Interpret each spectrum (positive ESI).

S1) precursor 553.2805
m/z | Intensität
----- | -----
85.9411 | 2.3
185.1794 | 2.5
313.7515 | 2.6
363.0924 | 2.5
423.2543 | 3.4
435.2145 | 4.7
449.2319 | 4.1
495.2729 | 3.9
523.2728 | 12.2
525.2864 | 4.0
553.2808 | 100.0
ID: No annotation. Eluted at 6.6 min.

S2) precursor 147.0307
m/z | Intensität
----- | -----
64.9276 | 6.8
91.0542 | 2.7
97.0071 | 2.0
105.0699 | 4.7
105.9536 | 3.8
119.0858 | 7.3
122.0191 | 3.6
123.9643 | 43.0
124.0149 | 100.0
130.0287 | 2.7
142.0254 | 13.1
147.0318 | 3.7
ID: No annotation. Eluted at 7.1 min.

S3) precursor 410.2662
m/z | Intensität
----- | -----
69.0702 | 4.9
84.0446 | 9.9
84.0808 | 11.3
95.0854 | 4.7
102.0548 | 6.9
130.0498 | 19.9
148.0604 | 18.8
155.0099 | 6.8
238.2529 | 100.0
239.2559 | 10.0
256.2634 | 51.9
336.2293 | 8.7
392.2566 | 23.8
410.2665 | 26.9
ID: Lipid LPE O-14:1 (C19H40NO6P, [M+H]+); chains and positions are not fixed. Eluted at 5.7 min.
Peak formulas, by exact mass: m/z 410.2665 C19H41NO6P+ precursor | m/z 392.2566 C19H39NO5P+ (H2O lost) | m/z 336.2293 C16H35NO4P+ (C3H6O2 lost) | m/z 256.2634 C16H34NO+ (C3H7O5P lost) | m/z 238.2529 C16H32N+ (C3H9O6P lost) | m/z 155.0099 C3H8O5P+ | m/z 130.0498 C5H8NO3+ | m/z 102.0548 C4H8NO2+ | m/z 95.0854 C7H11+ | m/z 84.0808 C5H10N+ | m/z 84.0446 C4H6NO+ | m/z 69.0702 C5H9+

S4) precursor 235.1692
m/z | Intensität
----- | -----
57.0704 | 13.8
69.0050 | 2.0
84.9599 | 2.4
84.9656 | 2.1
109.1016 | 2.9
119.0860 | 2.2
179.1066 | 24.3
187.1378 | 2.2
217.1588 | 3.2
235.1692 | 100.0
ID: Likely formula C15H22O2 ([M+H]+, ion C15H23O2+). Eluted at 6.2 min.
Candidates for C15H22O2 [M+H]+, with the chance of each: 3,5-Ditert-butyl-4-hydroxybenzaldehyde, CC(C)(C)c1cc(C=O)cc(C(C)(C)C)c1O: 0.30 | 3,5-Di-tert-butylsalicylaldehyde, CC(C)(C)c1cc(C=O)c(O)c(C(C)(C)C)c1: 0.07 | butan-2-yl 4-tert-butylbenzoate, CCC(C)OC(=O)c1ccc(C(C)(C)C)cc1: 0.03 | none of these: 0.60
Peak formulas, by exact mass: m/z 235.1692 C15H23O2+ precursor | m/z 217.1588 C15H21O+ (H2O lost) | m/z 179.1066 C11H15O2+ (C4H8 lost) | m/z 119.0860 C9H11+ (C6H12O2 lost) | m/z 109.1016 C8H13+ (C7H10O2 lost) | m/z 57.0704 C4H9+ (C11H14O2 lost)

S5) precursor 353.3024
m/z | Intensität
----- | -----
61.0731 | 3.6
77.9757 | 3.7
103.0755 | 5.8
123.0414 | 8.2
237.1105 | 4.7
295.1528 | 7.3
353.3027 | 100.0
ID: Not annotated. Eluted at 5.6 min.

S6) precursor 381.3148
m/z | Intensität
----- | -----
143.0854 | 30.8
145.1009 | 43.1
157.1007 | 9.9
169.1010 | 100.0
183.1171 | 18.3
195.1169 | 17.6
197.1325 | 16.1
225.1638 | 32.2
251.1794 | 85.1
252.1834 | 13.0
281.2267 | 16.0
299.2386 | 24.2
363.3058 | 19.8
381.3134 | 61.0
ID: Composition C27H41O+; not identified further. Eluted at 5.6 min.
Peak formulas, by exact mass: m/z 381.3134 C27H41O+ precursor | m/z 281.2267 C21H29+ (C6H12O lost) | m/z 251.1794 C19H23+ (C8H18O lost) | m/z 225.1638 C17H21+ (C10H20O lost) | m/z 197.1325 C15H17+ (C12H24O lost) | m/z 195.1169 C15H15+ (C12H26O lost) | m/z 183.1171 C14H15+ (C13H26O lost) | m/z 169.1010 C13H13+ | m/z 157.1007 C12H13+ | m/z 145.1009 C11H13+ | m/z 143.0854 C11H11+

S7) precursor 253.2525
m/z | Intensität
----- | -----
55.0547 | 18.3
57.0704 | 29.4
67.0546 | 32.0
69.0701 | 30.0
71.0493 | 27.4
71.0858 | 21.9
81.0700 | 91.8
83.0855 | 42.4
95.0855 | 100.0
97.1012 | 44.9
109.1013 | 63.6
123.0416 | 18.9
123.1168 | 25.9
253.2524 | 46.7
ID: Composition C17H33O+; not identified further. Eluted at 6.3 min.
Peak formulas, by exact mass: m/z 253.2524 C17H33O+ precursor | m/z 123.1168 C9H15+ (C8H18O lost) | m/z 109.1013 C8H13+ (C9H20O lost) | m/z 97.1012 C7H13+ (C10H20O lost) | m/z 95.0855 C7H11+ (C10H22O lost) | m/z 83.0855 C6H11+ (C11H22O lost) | m/z 81.0700 C6H9+ (C11H24O lost) | m/z 71.0858 C5H11+ (C12H22O lost) | m/z 71.0493 C4H7O+ (C13H26 lost) | m/z 69.0701 C5H9+ (C12H24O lost) | m/z 67.0546 C5H7+ (C12H26O lost) | m/z 57.0704 C4H9+ (C13H24O lost) | m/z 55.0547 C4H7+ (C13H26O lost)

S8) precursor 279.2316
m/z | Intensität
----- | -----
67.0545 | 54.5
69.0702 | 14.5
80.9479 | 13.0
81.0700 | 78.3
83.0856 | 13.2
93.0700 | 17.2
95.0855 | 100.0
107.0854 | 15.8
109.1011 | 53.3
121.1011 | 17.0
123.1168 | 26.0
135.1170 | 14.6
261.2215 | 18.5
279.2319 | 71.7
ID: Composition C18H31O2+; not identified further. Likely class: Fatty Acyls. Eluted at 6.7 min.
Peak formulas, by exact mass: m/z 279.2319 C18H31O2+ precursor | m/z 261.2215 C18H29O+ (H2O lost) | m/z 135.1170 C10H15+ (C8H16O2 lost) | m/z 123.1168 C9H15+ (C9H16O2 lost) | m/z 121.1011 C9H13+ (C9H18O2 lost) | m/z 109.1011 C8H13+ (C10H18O2 lost) | m/z 107.0854 C8H11+ (C10H20O2 lost) | m/z 95.0855 C7H11+ (C11H20O2 lost) | m/z 93.0700 C7H9+ (C11H22O2 lost) | m/z 83.0856 C6H11+ (C12H20O2 lost) | m/z 81.0700 C6H9+ (C12H22O2 lost) | m/z 69.0702 C5H9+ | m/z 67.0545 C5H7+

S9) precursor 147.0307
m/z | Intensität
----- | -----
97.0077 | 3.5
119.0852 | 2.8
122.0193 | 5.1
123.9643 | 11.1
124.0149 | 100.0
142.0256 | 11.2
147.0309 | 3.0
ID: Unknown. Eluted at 6.0 min.

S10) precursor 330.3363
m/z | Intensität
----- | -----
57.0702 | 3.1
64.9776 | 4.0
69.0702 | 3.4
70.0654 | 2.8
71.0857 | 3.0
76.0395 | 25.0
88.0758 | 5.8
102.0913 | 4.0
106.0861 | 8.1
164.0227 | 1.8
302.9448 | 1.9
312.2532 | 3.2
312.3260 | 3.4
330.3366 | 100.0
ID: Composition C20H44NO2+; not identified further. Eluted at 6.4 min.
Peak formulas, by exact mass: m/z 330.3366 C20H44NO2+ precursor | m/z 312.3260 C20H42NO+ (H2O lost) | m/z 71.0857 C5H11+ | m/z 69.0702 C5H9+ | m/z 57.0702 C4H9+

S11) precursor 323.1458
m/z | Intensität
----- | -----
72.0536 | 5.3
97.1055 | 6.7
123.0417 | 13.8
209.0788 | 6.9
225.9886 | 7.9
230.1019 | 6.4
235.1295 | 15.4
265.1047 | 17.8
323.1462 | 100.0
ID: Likely formula C15H24O6 ([M+Na]+, ion C15H24NaO6+). Eluted at 5.9 min.
Candidates for C15H24O6 [M+Na]+, with the chance of each: C=CCOC1C(C2COC(C)(C)O2)OC2OC(C)(C)OC21: 0.06 | C=CCC1(O)C(C2COC(C)(C)O2)OC2OC(C)(C)OC21: 0.06 | C=CC1(O)C2OC(C)(C)OC2OC1(C)C1COC(C)(C)O1: 0.03 | none of these: 0.85
Peak formulas, by exact mass: m/z 323.1462 C15H24NaO6+ precursor | m/z 265.1047 C12H18NaO5+ (C3H6O lost) | m/z 235.1295 C12H20NaO3+ (C3H4O3 lost) | m/z 209.0788 C9H14NaO4+ (C6H10O2 lost) | m/z 123.0417 C5H8NaO2+

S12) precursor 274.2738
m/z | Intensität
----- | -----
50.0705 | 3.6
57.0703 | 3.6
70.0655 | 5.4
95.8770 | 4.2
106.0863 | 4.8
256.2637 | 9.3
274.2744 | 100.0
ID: Likely formula C16H35NO2 ([M+H]+, ion C16H36NO2+). Eluted at 7.1 min.
Candidates, with the chance of each: Lauryldiethanolamine, CCCCCCCCCCCCN(CCO)CCO as [M+H]+: 0.47 | Ethyl myristate, CCCCCCCCCCCCCC(=O)OCC as [M+NH4]+: 0.04 | none of these: 0.49
Peak formulas, by exact mass: m/z 274.2744 C16H36NO2+ precursor | m/z 256.2637 C16H34NO+ (H2O lost) | m/z 106.0863 C4H12NO2+ (C12H24 lost) | m/z 70.0655 C4H8N+ | m/z 57.0703 C4H9+

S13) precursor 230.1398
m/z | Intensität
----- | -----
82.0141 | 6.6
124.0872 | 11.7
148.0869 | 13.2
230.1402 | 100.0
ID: Composition C12H16N5+; not identified further. Eluted at 7.2 min.
Peak formulas, by exact mass: m/z 230.1402 C12H16N5+ precursor | m/z 148.0869 C8H10N3+ (C4H6N2 lost) | m/z 124.0872 C6H10N3+ (C6H6N2 lost)

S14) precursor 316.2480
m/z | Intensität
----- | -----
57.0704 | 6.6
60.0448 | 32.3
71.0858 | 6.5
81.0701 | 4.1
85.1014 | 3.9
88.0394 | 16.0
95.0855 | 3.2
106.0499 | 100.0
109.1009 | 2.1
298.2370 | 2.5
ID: Level 2: C17H33NO4 | [M+H]+ | CCCCCCCCCCCCCC(=O)NC(CO)C(=O)O Branching and double-bond position are not determined by this spectrum. Eluted at 6.2 min.
Peak formulas, by exact mass: m/z 298.2370 C17H32NO3+ (H2O lost) | m/z 109.1009 C8H13+ | m/z 106.0499 C3H8NO3+ | m/z 95.0855 C7H11+ | m/z 88.0394 C3H6NO2+ | m/z 85.1014 C6H13+ | m/z 81.0701 C6H9+ | m/z 71.0858 C5H11+ | m/z 60.0448 C2H6NO+ | m/z 57.0704 C4H9+

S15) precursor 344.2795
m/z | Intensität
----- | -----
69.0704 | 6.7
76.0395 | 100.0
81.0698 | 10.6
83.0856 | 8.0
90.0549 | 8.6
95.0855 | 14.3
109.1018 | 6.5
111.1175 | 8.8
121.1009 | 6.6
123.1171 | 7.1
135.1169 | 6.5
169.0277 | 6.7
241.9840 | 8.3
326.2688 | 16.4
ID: Composition C19H38NO4+; not identified further. Likely class: Carboxylic acids and derivatives. Eluted at 6.7 min.
Peak formulas, by exact mass: m/z 326.2688 C19H36NO3+ (H2O lost) | m/z 135.1169 C10H15+ | m/z 123.1171 C9H15+ | m/z 121.1009 C9H13+ | m/z 111.1175 C8H15+ | m/z 109.1018 C8H13+ | m/z 95.0855 C7H11+ | m/z 90.0549 C3H8NO2+ | m/z 83.0856 C6H11+ | m/z 81.0698 C6H9+ | m/z 76.0395 C2H6NO2+ | m/z 69.0704 C5H9+

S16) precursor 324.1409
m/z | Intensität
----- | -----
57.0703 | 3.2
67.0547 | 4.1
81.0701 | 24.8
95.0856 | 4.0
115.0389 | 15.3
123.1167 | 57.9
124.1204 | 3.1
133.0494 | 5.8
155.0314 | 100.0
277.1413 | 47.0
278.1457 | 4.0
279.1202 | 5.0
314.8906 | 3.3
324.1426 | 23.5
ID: Likely formula C14H23NO6 ([M+Na]+, ion C14H23NNaO6+). Likely class: Fatty Acyls. Eluted at 5.5 min.
Peak formulas, by exact mass: m/z 324.1426 C14H23NNaO6+ precursor | m/z 279.1202 C13H20NaO5+ (CH3NO lost) | m/z 155.0314 C5H8NaO4+ (C9H15NO2 lost) | m/z 133.0494 C5H9O4+ (C9H14NNaO2 lost) | m/z 123.1167 C9H15+ | m/z 115.0389 C5H7O3+ | m/z 95.0856 C7H11+ | m/z 81.0701 C6H9+ | m/z 67.0547 C5H7+

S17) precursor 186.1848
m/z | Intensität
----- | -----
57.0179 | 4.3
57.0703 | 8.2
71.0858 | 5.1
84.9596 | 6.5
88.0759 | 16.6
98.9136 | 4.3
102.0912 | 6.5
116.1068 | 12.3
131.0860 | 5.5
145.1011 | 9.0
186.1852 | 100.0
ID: Likely formula C11H23NO ([M+H]+, ion C11H24NO+). Eluted at 5.5 min.
Peak formulas, by exact mass: m/z 186.1852 C11H24NO+ precursor | m/z 116.1068 C6H14NO+ (C5H10 lost) | m/z 102.0912 C5H12NO+ (C6H12 lost) | m/z 88.0759 C4H10NO+ (C7H14 lost) | m/z 71.0858 C5H11+ (C6H13NO lost) | m/z 57.0703 C4H9+ (C7H15NO lost)

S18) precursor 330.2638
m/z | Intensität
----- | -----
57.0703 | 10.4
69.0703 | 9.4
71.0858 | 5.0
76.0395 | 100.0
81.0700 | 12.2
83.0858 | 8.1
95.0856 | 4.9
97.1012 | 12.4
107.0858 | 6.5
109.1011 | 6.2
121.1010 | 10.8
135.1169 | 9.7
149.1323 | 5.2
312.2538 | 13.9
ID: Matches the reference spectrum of 3-hydroxyhexadecanoyl glycine. Formula C18H35NO4, ion [M+H]+, structure CCCCCCCCCCCCCC(O)CC(=O)NCC(=O)O. The spectrum does not place double bonds or branches. Eluted at 6.4 min.
Peak formulas, by exact mass: m/z 312.2538 C18H34NO3+ (H2O lost) | m/z 149.1323 C11H17+ (C7H19NO4 lost) | m/z 135.1169 C10H15+ (C8H21NO4 lost) | m/z 121.1010 C9H13+ | m/z 109.1011 C8H13+ | m/z 107.0858 C8H11+ | m/z 97.1012 C7H13+ | m/z 95.0856 C7H11+ | m/z 83.0858 C6H11+ | m/z 81.0700 C6H9+ | m/z 76.0395 C2H6NO2+ | m/z 71.0858 C5H11+ | m/z 69.0703 C5H9+ | m/z 57.0703 C4H9+

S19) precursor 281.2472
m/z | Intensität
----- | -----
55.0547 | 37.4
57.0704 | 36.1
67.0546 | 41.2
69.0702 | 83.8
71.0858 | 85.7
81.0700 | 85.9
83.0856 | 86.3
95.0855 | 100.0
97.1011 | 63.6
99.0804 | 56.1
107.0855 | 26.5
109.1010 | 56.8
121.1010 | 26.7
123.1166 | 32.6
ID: Composition C18H33O2+; not identified further. Likely class: Fatty Acyls. Eluted at 7.0 min.
Peak formulas, by exact mass: m/z 123.1166 C9H15+ (C9H18O2 lost) | m/z 121.1010 C9H13+ (C9H20O2 lost) | m/z 109.1010 C8H13+ (C10H20O2 lost) | m/z 107.0855 C8H11+ (C10H22O2 lost) | m/z 99.0804 C6H11O+ (C12H22O lost) | m/z 97.1011 C7H13+ (C11H20O2 lost) | m/z 95.0855 C7H11+ (C11H22O2 lost) | m/z 83.0856 C6H11+ (C12H22O2 lost) | m/z 81.0700 C6H9+ | m/z 71.0858 C5H11+ | m/z 69.0702 C5H9+ | m/z 67.0546 C5H7+ | m/z 57.0704 C4H9+ | m/z 55.0547 C4H7+

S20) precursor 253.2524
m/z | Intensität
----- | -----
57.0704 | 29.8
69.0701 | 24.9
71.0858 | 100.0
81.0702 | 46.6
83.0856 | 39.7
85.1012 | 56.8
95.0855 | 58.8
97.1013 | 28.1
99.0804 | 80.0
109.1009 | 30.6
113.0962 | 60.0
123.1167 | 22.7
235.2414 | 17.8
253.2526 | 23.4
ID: Composition C17H33O+; not identified further. Eluted at 7.0 min.
Peak formulas, by exact mass: m/z 253.2526 C17H33O+ precursor | m/z 235.2414 C17H31+ (H2O lost) | m/z 123.1167 C9H15+ (C8H18O lost) | m/z 113.0962 C7H13O+ (C10H20 lost) | m/z 109.1009 C8H13+ (C9H20O lost) | m/z 99.0804 C6H11O+ (C11H22 lost) | m/z 97.1013 C7H13+ (C10H20O lost) | m/z 95.0855 C7H11+ (C10H22O lost) | m/z 85.1012 C6H13+ (C11H20O lost) | m/z 83.0856 C6H11+ (C11H22O lost) | m/z 81.0702 C6H9+ (C11H24O lost) | m/z 71.0858 C5H11+ (C12H22O lost) | m/z 69.0701 C5H9+ (C12H24O lost) | m/z 57.0704 C4H9+ (C13H24O lost)

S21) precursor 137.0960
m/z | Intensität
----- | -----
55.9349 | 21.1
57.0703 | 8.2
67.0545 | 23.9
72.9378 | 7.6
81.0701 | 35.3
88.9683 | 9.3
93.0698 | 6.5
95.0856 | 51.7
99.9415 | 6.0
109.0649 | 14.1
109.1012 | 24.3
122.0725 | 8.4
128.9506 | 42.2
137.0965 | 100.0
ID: Composition C9H13O+; not identified further. Eluted at 6.4 min.
Peak formulas, by exact mass: m/z 137.0965 C9H13O+ precursor | m/z 122.0725 C8H10O+• | m/z 109.1012 C8H13+ (CO lost) | m/z 109.0649 C7H9O+ (C2H4 lost) | m/z 95.0856 C7H11+ (C2H2O lost) | m/z 93.0698 C7H9+ (C2H4O lost) | m/z 81.0701 C6H9+ (C3H4O lost) | m/z 67.0545 C5H7+ (C4H6O lost) | m/z 57.0703 C4H9+ (C5H4O lost)

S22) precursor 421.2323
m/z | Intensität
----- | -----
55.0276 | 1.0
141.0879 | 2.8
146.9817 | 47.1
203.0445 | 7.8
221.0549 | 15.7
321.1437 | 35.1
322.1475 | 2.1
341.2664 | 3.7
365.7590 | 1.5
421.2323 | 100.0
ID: Likely formula C18H39O7P ([M+Na]+, ion C18H39NaO7P+). Likely class: Organic phosphoric acids and derivatives. Eluted at 6.5 min.
Candidates for C18H39O7P [M+Na]+, with the chance of each: Tri(butoxyethyl)phosphate, CCCCOCCOP(=O)(OCCOCCCC)OCCOCCCC: 0.17 | none of these: 0.83
Peak formulas, by exact mass: m/z 421.2323 C18H39NaO7P+ precursor | m/z 341.2664 C18H38NaO4+ (HPO3 lost) | m/z 321.1437 C12H27NaO6P+ (C6H12O lost) | m/z 221.0549 C6H15NaO5P+ | m/z 203.0445 C6H13NaO4P+ | m/z 146.9817 C2H5NaO4P+ | m/z 141.0879 C6H14NaO2+

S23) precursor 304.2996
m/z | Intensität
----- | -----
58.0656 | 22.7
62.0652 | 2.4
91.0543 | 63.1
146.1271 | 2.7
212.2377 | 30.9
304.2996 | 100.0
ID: [M]+ of C21H38N: Benzododecinium, CCCCCCCCCCCC[N+](C)(C)Cc1ccccc1, or an isomer much like it. Eluted at 6.3 min.
Candidates for C21H38N [M]+, with the chance of each: Benzododecinium, CCCCCCCCCCCC[N+](C)(C)Cc1ccccc1: 0.97 | none of these: 0.03
Peak formulas, by exact mass: m/z 304.2996 C21H38N+ precursor | m/z 212.2377 C14H30N+ (C7H8 lost) | m/z 91.0543 C7H7+ | m/z 58.0656 C3H8N+

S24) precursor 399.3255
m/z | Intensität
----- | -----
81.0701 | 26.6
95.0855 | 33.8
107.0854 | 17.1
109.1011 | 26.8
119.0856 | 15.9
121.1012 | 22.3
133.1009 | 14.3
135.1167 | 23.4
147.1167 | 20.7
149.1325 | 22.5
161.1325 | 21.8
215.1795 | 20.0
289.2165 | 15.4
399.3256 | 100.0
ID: Level 3: related to the [M+H-2H2O]+ ion of ChenoDeoxyCholic acid, CC(CCC(=O)O)C1CCC2C3C(O)CC4CC(O)CCC4(C)C3CCC12C, with +C3H6 (+42.0470 Da). That gives C27H43O2+. Eluted at 6.7 min.
Peak formulas, by exact mass: m/z 399.3256 C27H43O2+ precursor | m/z 289.2165 C19H29O2+ (C8H14 lost) | m/z 215.1795 C16H23+ (C11H20O2 lost) | m/z 161.1325 C12H17+ | m/z 149.1325 C11H17+ | m/z 147.1167 C11H15+ | m/z 135.1167 C10H15+ | m/z 133.1009 C10H13+ | m/z 121.1012 C9H13+ | m/z 119.0856 C9H11+ | m/z 109.1011 C8H13+ | m/z 107.0854 C8H11+ | m/z 95.0855 C7H11+ | m/z 81.0701 C6H9+

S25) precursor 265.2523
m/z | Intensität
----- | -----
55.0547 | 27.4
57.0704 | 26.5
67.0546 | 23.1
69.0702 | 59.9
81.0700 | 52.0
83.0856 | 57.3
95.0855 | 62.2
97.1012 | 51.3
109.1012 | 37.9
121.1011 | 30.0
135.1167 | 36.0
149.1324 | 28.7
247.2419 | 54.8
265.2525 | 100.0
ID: FA 18:1, C18H34O2, [M+H-H2O]+ (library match). Eluted at 6.8 min.
Peak formulas, by exact mass: m/z 265.2525 C18H33O+ precursor | m/z 247.2419 C18H31+ (H2O lost) | m/z 149.1324 C11H17+ (C7H16O lost) | m/z 135.1167 C10H15+ (C8H18O lost) | m/z 121.1011 C9H13+ (C9H20O lost) | m/z 109.1012 C8H13+ (C10H20O lost) | m/z 97.1012 C7H13+ (C11H20O lost) | m/z 95.0855 C7H11+ (C11H22O lost) | m/z 83.0856 C6H11+ (C12H22O lost) | m/z 81.0700 C6H9+ (C12H24O lost) | m/z 69.0702 C5H9+ (C13H24O lost) | m/z 67.0546 C5H7+ (C13H26O lost) | m/z 57.0704 C4H9+ | m/z 55.0547 C4H7+

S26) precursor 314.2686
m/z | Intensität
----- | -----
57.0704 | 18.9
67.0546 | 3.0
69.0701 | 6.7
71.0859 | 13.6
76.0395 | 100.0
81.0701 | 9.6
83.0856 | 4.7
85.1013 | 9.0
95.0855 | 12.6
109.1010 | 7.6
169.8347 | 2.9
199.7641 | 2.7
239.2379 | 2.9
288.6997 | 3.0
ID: N-palmitoylglycine, C18H35NO3, [M+H]+, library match (level 2). SMILES CCCCCCCCCCCCCCCC(=O)NCC(=O)O Chain isomers are possible. Class: Organic acids and derivatives > Carboxylic acids and derivatives. Eluted at 7.2 min.
Peak formulas, by exact mass: m/z 109.1010 C8H13+ | m/z 95.0855 C7H11+ | m/z 85.1013 C6H13+ | m/z 83.0856 C6H11+ | m/z 81.0701 C6H9+ | m/z 76.0395 C2H6NO2+ | m/z 71.0859 C5H11+ | m/z 69.0701 C5H9+ | m/z 67.0546 C5H7+ | m/z 57.0704 C4H9+

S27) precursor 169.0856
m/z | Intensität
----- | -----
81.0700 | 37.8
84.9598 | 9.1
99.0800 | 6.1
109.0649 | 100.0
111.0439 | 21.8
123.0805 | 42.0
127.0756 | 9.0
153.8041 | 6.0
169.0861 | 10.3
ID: Likely formula C9H12O3 ([M+H]+, ion C9H13O3+). Eluted at 6.9 min.
Candidates for C9H12O3 [M+H]+, with the chance of each: 3-methyl-2-(3-oxobutyl)-2H-furan-5-one, CC(=O)CCC1OC(=O)C=C1C: 0.18 | 3,5-dimethyl-5-(2-oxopropyl)furan-2-one, CC(=O)CC1(C)C=C(C)C(=O)O1: 0.14 | CC(=O)CCC1=C(C)COC1=O (in silico): 0.07 | CC(=O)CC1OC(=O)C(C)=C1C (in silico): 0.03 | none of these: 0.58
Peak formulas, by exact mass: m/z 169.0861 C9H13O3+ precursor | m/z 127.0756 C7H11O2+ (C2H2O lost) | m/z 123.0805 C8H11O+ (CH2O2 lost) | m/z 111.0439 C6H7O2+ (C3H6O lost) | m/z 109.0649 C7H9O+ (C2H4O2 lost) | m/z 99.0800 C6H11O+ (C3H2O2 lost) | m/z 81.0700 C6H9+ (C3H4O3 lost)

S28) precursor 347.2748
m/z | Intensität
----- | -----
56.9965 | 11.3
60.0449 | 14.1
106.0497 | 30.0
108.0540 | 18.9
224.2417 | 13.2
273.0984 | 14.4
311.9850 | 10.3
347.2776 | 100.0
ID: Not annotated. Eluted at 6.9 min.

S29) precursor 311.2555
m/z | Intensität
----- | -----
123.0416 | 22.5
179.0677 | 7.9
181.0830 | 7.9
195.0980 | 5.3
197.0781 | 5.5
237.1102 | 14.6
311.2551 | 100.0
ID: Not annotated. Eluted at 6.3 min.

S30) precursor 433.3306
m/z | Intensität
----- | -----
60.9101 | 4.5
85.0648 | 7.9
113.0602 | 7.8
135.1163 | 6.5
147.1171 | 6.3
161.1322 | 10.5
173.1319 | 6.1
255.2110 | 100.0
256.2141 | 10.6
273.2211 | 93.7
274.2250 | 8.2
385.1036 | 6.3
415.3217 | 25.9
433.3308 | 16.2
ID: Composition C27H45O4+; not identified further. Eluted at 6.8 min.
Peak formulas, by exact mass: m/z 433.3308 C27H45O4+ precursor | m/z 415.3217 C27H43O3+ (H2O lost) | m/z 273.2211 C19H29O+ (C8H16O3 lost) | m/z 255.2110 C19H27+ (C8H18O4 lost) | m/z 173.1319 C13H17+ | m/z 161.1322 C12H17+ | m/z 147.1171 C11H15+ | m/z 135.1163 C10H15+ | m/z 113.0602 C6H9O2+ | m/z 85.0648 C5H9O+

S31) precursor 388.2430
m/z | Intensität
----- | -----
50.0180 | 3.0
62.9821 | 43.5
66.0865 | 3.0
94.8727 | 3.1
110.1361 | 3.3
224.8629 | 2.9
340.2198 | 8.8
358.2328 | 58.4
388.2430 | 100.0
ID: Not annotated. Eluted at 6.9 min.

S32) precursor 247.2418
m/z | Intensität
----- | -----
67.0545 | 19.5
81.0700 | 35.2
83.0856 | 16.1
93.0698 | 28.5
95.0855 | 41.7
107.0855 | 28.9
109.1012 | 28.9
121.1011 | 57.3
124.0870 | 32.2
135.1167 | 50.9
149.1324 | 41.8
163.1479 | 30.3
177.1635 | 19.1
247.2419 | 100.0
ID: Composition C18H31+; not identified further. Eluted at 6.8 min.
Peak formulas, by exact mass: m/z 247.2419 C18H31+ precursor | m/z 177.1635 C13H21+ (C5H10 lost) | m/z 163.1479 C12H19+ (C6H12 lost) | m/z 149.1324 C11H17+ (C7H14 lost) | m/z 135.1167 C10H15+ (C8H16 lost) | m/z 121.1011 C9H13+ (C9H18 lost) | m/z 109.1012 C8H13+ (C10H18 lost) | m/z 107.0855 C8H11+ (C10H20 lost) | m/z 95.0855 C7H11+ (C11H20 lost) | m/z 93.0698 C7H9+ (C11H22 lost) | m/z 83.0856 C6H11+ (C12H20 lost) | m/z 81.0700 C6H9+ (C12H22 lost) | m/z 67.0545 C5H7+ (C13H24 lost)

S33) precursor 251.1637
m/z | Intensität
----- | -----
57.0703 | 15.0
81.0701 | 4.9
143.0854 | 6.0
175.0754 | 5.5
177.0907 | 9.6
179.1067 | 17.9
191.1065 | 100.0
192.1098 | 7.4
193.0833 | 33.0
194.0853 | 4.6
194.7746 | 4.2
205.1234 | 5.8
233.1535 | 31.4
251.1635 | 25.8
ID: Likely formula C15H22O3 ([M+H]+, ion C15H23O3+). Eluted at 5.6 min.
Peak formulas, by exact mass: m/z 251.1635 C15H23O3+ precursor | m/z 233.1535 C15H21O2+ (H2O lost) | m/z 191.1065 C12H15O2+ (C3H8O lost) | m/z 179.1067 C11H15O2+ (C4H8O lost) | m/z 177.0907 C11H13O2+ (C4H10O lost) | m/z 81.0701 C6H9+ (C9H14O3 lost) | m/z 57.0703 C4H9+ (C11H14O3 lost)

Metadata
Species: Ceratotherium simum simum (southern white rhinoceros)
Mass spectrometer: Q Exactive
Latitude and longitude as deposited: 32.88 N, 117.23 W
Health: healthy
Extract: methanol-water (1:1)
Setting: zoo
Sex: female
Method: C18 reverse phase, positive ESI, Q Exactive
Material: feces
Data set: SD Zoo - Rhino fecal samples 2019
Accession: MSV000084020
